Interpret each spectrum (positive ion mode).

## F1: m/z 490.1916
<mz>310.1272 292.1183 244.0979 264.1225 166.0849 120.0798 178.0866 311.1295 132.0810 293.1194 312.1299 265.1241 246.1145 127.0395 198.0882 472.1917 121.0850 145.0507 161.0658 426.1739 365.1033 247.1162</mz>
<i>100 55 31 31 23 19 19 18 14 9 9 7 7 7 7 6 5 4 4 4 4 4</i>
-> Ion C21H32NO12+, likely [M+H]+ of C21H31NO12; structure open. Likely class: Carboxylic acids and derivatives. Observed at 0.5 min.
Peak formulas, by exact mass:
  292.1183 C15H18NO5+ loss of C6H14O7
  244.0979 C14H14NO3+
  178.0866 C10H12NO2+
  145.0507 C6H9O4+
  132.0810 C9H10N+
  127.0395 C6H7O3+
Ranked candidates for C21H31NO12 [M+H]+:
  0.24 O=C(O)C(Cc1ccccc1)NCC1(O)OCC(O)C(OC2OC(CO)C(O)C(O)C2O)C1O
  0.06 O=C(O)C(Cc1ccccc1)NCC1(O)OC(CO)C(OC2OC(CO)C(O)C(O)C2O)C1O (in silico)
  0.70 none of these

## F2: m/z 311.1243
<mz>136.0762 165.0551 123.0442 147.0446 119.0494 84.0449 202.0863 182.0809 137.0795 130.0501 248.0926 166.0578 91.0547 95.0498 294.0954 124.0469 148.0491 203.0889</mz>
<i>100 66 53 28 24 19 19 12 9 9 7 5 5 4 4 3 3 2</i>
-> [M+H]+, C14H18N2O6, NC(CCC(O)=NC(Cc1ccc(O)cc1)C(=O)O)C(=O)O, Glutamyltyrosine [level 2]. Observed at 0.5 min.
Peak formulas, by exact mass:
  248.0926 C13H14NO4+ loss of CH5NO2
  202.0863 C12H12NO2+ loss of C2H7NO4
  182.0809 C9H12NO3+ loss of C5H7NO3
  165.0551 C9H9O3+ loss of C5H10N2O3
  147.0446 C9H7O2+ loss of C5H12N2O4
  136.0762 C8H10NO+ tyrosine immonium
  130.0501 C5H8NO3+ loss of C9H11NO3
  123.0442 C7H7O2+ loss of C7H12N2O4
  119.0494 C8H7O+ loss of C6H12N2O5
  95.0498 C6H7O+
  91.0547 C7H7+ benzyl/tropylium
  84.0449 C4H6NO+

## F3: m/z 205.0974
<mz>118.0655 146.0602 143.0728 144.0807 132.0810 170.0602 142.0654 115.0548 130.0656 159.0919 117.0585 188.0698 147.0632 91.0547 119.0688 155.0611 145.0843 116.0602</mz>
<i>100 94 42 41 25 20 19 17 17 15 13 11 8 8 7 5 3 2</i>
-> Level 2: Tryptophan | C11H12N2O2 | [M+H]+ | NC(Cc1c[nH]c2ccccc12)C(=O)O. Observed at 0.9 min.
Peak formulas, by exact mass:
  170.0602 C11H8NO+ loss of H2O + NH3
  159.0919 C10H11N2+ tryptophan immonium
  146.0602 C9H8NO+ loss of C2H5NO
  144.0807 C10H10N+ loss of CH3NO2
  143.0728 C10H9N+•
  142.0654 C10H8N+ loss of CH5NO2
  132.0810 C9H10N+ loss of C2H3NO2
  130.0656 C9H8N+ indolylmethyl (quinolinium)
  118.0655 C8H8N+ loss of C3H5NO2
  117.0585 C8H7N+•
  115.0548 C9H7+ loss of C2H6N2O2
  91.0547 C7H7+ loss of C4H6N2O2

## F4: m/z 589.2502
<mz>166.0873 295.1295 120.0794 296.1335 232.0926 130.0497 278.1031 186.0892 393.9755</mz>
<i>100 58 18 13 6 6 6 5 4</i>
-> Composition C28H37N4O10+; not identified further. Observed at 1.5 min.
Peak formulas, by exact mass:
  295.1295 C14H19N2O5+
  278.1031 C14H16NO5+
  232.0926 C8H14N3O5+
  166.0873 C9H12NO2+
  130.0497 C5H8NO3+

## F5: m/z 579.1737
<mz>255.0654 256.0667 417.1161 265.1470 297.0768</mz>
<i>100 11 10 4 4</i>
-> Ion C27H31O14+, likely [M+H]+ of C27H30O14; structure open. Observed at 2.9 min.
Peak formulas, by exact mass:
  255.0654 C15H11O4+

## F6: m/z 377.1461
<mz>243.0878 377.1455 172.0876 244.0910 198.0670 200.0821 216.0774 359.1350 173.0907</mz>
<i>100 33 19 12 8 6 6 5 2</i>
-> Neutral formula C17H20N4O6 ([M+H]+); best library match Riboflavin, SMILES C(O)(CO)C(O)C(O)Cn1c2nc(=O)[nH]c(=O)c-2nc2cc(C)c(C)cc21. Regioisomers cannot be ruled out by MS2. Observed at 3.3 min.
Peak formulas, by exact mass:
  377.1455 precursor
  359.1350 C17H19N4O5+ loss of H2O
  200.0821 C11H10N3O+ loss of C6H11NO5
  198.0670 C11H8N3O+ loss of C6H13NO5
  172.0876 C10H10N3+

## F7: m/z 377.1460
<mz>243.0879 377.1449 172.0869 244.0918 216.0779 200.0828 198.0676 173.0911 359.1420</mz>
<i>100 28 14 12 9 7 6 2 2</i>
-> [M+H]+, C17H20N4O6, Cc1cc2nc3c(=O)[nH]c(=O)nc-3n(CC(O)C(O)C(O)CO)c2cc1C, Riboflavin [level 2] Regioisomers cannot be ruled out by MS2. Observed at 3.3 min.
Peak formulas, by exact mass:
  377.1449 precursor
  243.0879 C12H11N4O2+ loss of C5H10O4
  200.0828 C11H10N3O+ loss of C6H11NO5
  172.0869 C10H10N3+

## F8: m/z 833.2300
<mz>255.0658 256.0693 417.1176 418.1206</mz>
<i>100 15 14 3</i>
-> Composition C42H41O18+; not identified further. Observed at 3.5 min.
Peak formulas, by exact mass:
  417.1176 C21H21O9+
  255.0658 C15H11O4+
Ranked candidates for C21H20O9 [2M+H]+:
  0.30 Daidzin, O=c1c(-c2ccc(O)cc2)coc2cc(OC3OC(CO)C(O)C(O)C3O)ccc12
  0.11 O=c1cc(-c2ccccc2)oc2cc(OC3OC(CO)C(O)C(O)C3O)cc(O)c12
  0.03 Toringin, O=c1cc(-c2ccccc2)oc2cc(O)cc(OC3OC(CO)C(O)C(O)C3O)c12
  0.03 O=c1cc(-c2ccc(OC3OC(CO)C(O)C(O)C3O)c(O)c2)oc2ccccc12
  0.53 none of these

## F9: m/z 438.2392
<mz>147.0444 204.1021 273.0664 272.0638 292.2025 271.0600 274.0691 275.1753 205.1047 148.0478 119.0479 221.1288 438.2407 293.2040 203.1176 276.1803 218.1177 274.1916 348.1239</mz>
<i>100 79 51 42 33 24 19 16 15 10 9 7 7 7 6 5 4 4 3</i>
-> Formula C25H31N3O4, ion [M+H]+. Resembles Dicoumaroyl Spermidine (O=C(C=Cc1ccc(O)cc1)NCCCCNCCCNC(=O)C=Cc1ccc(O)cc1) but not peak for peak; possibly an isomer. Observed at 3.8 min.
Peak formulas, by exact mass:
  438.2407 precursor
  292.2025 C16H26N3O2+ loss of C9H6O2
  275.1753 C16H23N2O2+ loss of C9H9NO2
  274.1916 C16H24N3O+ loss of C9H8O3
  221.1288 C12H17N2O2+
  204.1021 C12H14NO2+
  203.1176 C12H15N2O+
  147.0444 C9H7O2+

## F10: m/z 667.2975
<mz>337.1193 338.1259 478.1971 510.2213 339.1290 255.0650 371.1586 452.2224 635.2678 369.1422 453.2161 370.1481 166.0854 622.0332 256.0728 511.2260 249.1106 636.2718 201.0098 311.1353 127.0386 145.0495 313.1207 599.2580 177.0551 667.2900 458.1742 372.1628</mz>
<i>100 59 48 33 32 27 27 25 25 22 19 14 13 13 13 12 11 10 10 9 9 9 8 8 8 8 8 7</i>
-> Ion C34H43N4O10+, likely [M+H]+ of C34H42N4O10; structure open. Likely class: Tetrapyrroles and derivatives. Observed at 4.0 min.
Peak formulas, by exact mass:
  510.2213 C24H34N2O10+•
  478.1971 C26H28N3O6+ loss of C8H15NO4
  452.2224 C30H30NO3+
  371.1586 C17H25NO8+•
  370.1481 C15H22N4O7+•
  369.1422 C15H21N4O7+
  339.1290 C13H23O10+
  338.1259 C19H18N2O4+•
  337.1193 C19H17N2O4+
  256.0728 C13H10N3O3+
  255.0650 C15H11O4+
  249.1106 C12H15N3O3+•
  177.0551 C10H9O3+
  166.0854 C7H10N4O+•
  145.0495 C6H9O4+
  127.0386 C6H7O3+
Ranked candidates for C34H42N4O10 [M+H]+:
  0.16 COC(=O)C1C(=O)c2c([nH]c(CC3NC(=O)C(C)=C3CCO)c2C)C1c1[nH]c(CC2NC(=O)C(C(O)CO)=C2C)c(C)c1CCC(=O)O (in silico)
  0.84 none of these

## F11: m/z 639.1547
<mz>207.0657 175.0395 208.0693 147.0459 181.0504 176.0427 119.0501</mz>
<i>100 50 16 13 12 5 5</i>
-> Composition C28H31O17+; not identified further. Likely class: Organooxygen compounds. Observed at 4.1 min.
Peak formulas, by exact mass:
  207.0657 C11H11O4+
  181.0504 C9H9O4+
  175.0395 C10H7O3+
  119.0501 C8H7O+

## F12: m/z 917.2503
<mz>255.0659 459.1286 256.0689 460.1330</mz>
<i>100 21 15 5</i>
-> Composition C46H45O20+; not identified further. Observed at 4.2 min.
Peak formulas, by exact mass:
  459.1286 C23H23O10+
  255.0659 C15H11O4+

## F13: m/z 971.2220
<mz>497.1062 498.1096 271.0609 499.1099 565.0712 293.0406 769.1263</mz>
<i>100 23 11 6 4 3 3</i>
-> Composition C46H44NaO22+; not identified further. Observed at 4.5 min.
Peak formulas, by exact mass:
  497.1062 C23H22NaO11+
  271.0609 C15H11O5+

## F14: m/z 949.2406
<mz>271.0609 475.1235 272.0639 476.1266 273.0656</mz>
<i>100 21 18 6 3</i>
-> Composition C46H45O22+; not identified further. Observed at 4.5 min.
Peak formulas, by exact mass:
  475.1235 C23H23O11+
  271.0609 C15H11O5+
Ranked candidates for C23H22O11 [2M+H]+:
  0.07 Acetylgenistin, CC(=O)OCC1OC(Oc2cc(O)c3c(=O)c(-c4ccc(O)cc4)coc3c2)C(O)C(O)C1O
  0.04 Apigenin 7-O-(6''-O-acetylglucoside), CC(=O)OCC1OC(Oc2cc(O)c3c(=O)cc(-c4ccc(O)cc4)oc3c2)C(O)C(O)C1O
  0.89 none of these

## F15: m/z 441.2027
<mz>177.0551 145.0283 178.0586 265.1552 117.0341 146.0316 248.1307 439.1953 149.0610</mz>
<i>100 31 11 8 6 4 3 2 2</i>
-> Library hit: Diferuloyl putrescine; C24H28N2O6; [M+H]+; COc1cc(C=CC(=O)NCCCCNC(=O)C=Cc2ccc(O)c(OC)c2)ccc1O. Observed at 4.6 min.
Peak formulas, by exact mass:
  265.1552 C14H21N2O3+ loss of C10H8O3
  177.0551 C10H9O3+ feruloyl acylium
  149.0610 C9H9O2+
  145.0283 C9H5O2+
  117.0341 C8H5O+

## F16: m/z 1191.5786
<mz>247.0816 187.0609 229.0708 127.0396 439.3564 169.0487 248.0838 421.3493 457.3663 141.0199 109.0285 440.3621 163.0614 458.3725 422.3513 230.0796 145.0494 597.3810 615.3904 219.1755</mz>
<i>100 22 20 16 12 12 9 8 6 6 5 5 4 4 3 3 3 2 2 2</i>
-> Composition C57H91O26+; not identified further. Observed at 4.9 min.
Peak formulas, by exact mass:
  439.3564 C30H47O2+
  247.0816 C10H15O7+
  229.0708 C10H13O6+
  187.0609 C8H11O5+
  163.0614 C6H11O5+
  127.0396 C6H7O3+
  109.0285 C6H5O2+

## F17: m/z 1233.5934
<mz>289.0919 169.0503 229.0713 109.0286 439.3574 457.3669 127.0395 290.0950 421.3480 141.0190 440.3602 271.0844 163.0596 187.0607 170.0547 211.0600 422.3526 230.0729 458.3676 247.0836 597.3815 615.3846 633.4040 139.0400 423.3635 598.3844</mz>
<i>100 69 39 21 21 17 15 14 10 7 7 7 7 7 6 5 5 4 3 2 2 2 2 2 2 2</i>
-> Composition C59H93O27+; not identified further. Likely class: Organooxygen compounds. Observed at 5.2 min.
Peak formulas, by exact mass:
  439.3574 C30H47O2+
  421.3480 C30H45O+
  289.0919 C12H17O8+
  229.0713 C10H13O6+
  211.0600 C10H11O5+
  187.0607 C8H11O5+
  169.0503 C8H9O4+
  163.0596 C6H11O5+
  141.0190 C6H5O4+
  127.0395 C6H7O3+
  109.0286 C6H5O2+

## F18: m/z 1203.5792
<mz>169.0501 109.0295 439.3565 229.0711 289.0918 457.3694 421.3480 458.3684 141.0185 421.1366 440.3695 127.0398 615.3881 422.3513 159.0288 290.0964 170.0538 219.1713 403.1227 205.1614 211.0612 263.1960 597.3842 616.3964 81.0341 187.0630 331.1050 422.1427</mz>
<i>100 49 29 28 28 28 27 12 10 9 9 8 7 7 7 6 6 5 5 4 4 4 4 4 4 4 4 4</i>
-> Composition C58H91O26+; not identified further. Observed at 5.3 min.
Peak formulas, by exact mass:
  457.3694 C30H49O3+
  439.3565 C30H47O2+
  421.3480 C30H45O+
  421.1366 C17H25O12+
  289.0918 C12H17O8+
  229.0711 C10H13O6+
  169.0501 C8H9O4+
  159.0288 C6H7O5+
  141.0185 C6H5O4+
  127.0398 C6H7O3+
  109.0295 C6H5O2+

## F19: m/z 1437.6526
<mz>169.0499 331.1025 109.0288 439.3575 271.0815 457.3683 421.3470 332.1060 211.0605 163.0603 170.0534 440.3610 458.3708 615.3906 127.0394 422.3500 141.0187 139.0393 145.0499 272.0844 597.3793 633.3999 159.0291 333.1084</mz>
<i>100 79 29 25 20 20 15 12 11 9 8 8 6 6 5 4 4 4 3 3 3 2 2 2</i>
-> Formula C67H104O33, ion [M+H]+. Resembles soyasaponin Ab (CC(=O)OCC1OC(OC2C(O)COC(OC3C(O)C(C)(C)CC4C5=CCC6C7(C)CCC(OC8OC(C(=O)O)C(O)C(O)C8OC8OC(CO)C(O)C(O)C8OC8OC(CO)C(O)C(O)C8O)C(C)(CO)C7CCC6(C)C5(C)CCC43C)C2O)C(OC(C)=O)C(OC(C)=O)C1OC(C)=O) but not peak for peak; possibly an isomer. Observed at 5.4 min.

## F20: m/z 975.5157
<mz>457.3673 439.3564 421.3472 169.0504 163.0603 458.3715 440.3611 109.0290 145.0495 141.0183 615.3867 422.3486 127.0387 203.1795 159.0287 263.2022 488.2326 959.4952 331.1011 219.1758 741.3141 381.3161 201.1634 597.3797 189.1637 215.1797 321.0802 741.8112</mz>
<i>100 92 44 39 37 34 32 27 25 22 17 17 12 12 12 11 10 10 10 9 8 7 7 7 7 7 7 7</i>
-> Ion C48H79O20+, likely [M+H]+ of C48H78O20; structure open. Observed at 5.4 min.
Peak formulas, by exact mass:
  597.3797 C36H53O7+
  457.3673 C30H49O3+
  421.3472 C30H45O+
  381.3161 C27H41O+
  263.2022 C17H27O2+
  219.1758 C15H23O+
  215.1797 C16H23+
  203.1795 C15H23+
  201.1634 C15H21+
  189.1637 C14H21+
  169.0504 C8H9O4+
  163.0603 C6H11O5+
  159.0287 C6H7O5+
  145.0495 C6H9O4+
  141.0183 C6H5O4+
  127.0387 C6H7O3+
  109.0290 C6H5O2+

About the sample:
Source given for the study: food metagenome
Instrument: maXis
Study design: Untargeted LC-MS/MS of peanut-based food products (peanut powder with amylase, corn-soy blends, ready-to-use supplementary food) extracted with ethanol or methanol. The design compares extraction solvents across products.
Sample: material: peanut powder with amylase; method: C18 RP-UHPLC maXis positive; extract: methanol
Project: Peanut powders and RUSF
